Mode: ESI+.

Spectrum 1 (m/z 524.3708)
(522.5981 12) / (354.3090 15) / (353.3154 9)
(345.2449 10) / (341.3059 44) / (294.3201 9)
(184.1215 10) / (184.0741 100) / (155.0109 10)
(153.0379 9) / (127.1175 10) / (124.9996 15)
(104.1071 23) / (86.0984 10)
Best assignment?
Fragments are those of a lysophosphatidylcholine. Mass fits LPC 18:0, C26H54NO7P, as [M+H]+. Retention time: 454 s.
Annotated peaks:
  m/z 104.1071 C5H14NO+
  m/z 124.9996 C2H6O4P+
  m/z 155.0109 C3H8O5P+
  m/z 184.0741 C5H15NO4P+
  m/z 341.3059 C21H41O3+

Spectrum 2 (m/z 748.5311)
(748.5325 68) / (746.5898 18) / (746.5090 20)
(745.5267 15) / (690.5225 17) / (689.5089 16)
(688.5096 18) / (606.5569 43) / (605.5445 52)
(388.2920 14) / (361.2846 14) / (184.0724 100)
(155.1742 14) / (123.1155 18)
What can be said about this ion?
Precursor ion composition C43H75NO7P+; no structure assigned. Retention time: 651 s.
Annotated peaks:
  m/z 184.0724 C5H15NO4P+
  m/z 361.2846 C20H42O3P+
  m/z 688.5096 C41H71NO5P+ (C2H4O2 lost)
  m/z 690.5225 C41H73NO5P+ (C2H2O2 lost)
  m/z 748.5325 precursor

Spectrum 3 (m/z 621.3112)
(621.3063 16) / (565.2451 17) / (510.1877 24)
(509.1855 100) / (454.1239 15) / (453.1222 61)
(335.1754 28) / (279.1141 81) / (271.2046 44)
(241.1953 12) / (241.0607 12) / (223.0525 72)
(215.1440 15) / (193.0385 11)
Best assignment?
Ion C33H51O7P2+, likely [M+H]+ of C33H50O7P2; structure open. Class: Benzene and substituted derivatives. Confidence 0.91. Retention time: 581 s.
Annotated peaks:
  m/z 193.0385 C3H15O5P2+
  m/z 215.1440 C15H19O+
  m/z 223.0525 C11H12O3P+
  m/z 241.0607 C11H14O4P+
  m/z 241.1953 C18H25+
  m/z 271.2046 C19H27O+
  m/z 279.1141 C15H20O3P+
  m/z 453.1222 C21H27O7P2+
  m/z 509.1855 C25H35O7P2+
  m/z 565.2451 C29H43O7P2+ (C4H8 lost)
  m/z 621.3063 precursor
Chance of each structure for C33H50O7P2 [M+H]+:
  0.30 CC(C)(C)c1ccc(OP2OCC3(CO2)COP(=O)(Oc2ccc(C(C)(C)C)cc2C(C)(C)C)OC3)c(C(C)(C)C)c1
  0.04 CC(C)(C)c1ccc(OP2(=O)OCC3(CO2)COP(=O)(c2ccc(C(C)(C)C)cc2C(C)(C)C)OC3)c(C(C)(C)C)c1 (in silico)
  0.66 none of these

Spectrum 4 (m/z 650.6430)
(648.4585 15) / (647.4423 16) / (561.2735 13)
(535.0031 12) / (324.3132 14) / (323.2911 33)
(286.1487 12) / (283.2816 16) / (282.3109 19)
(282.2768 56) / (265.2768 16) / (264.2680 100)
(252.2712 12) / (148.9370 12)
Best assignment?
Cer 18:1;O2/24:0, C42H83NO3, [M+H]+; ceramide by its class-specific fragments. Retention time: 635 s.
Annotated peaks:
  m/z 264.2680 C18H34N+

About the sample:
Organism: Homo sapiens
Mass spectrometer: maXis
Material: sputum
Method: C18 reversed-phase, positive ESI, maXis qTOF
Data set: Cross Sectional CF Sputum Samples
Tags: cystic fibrosis, sputum
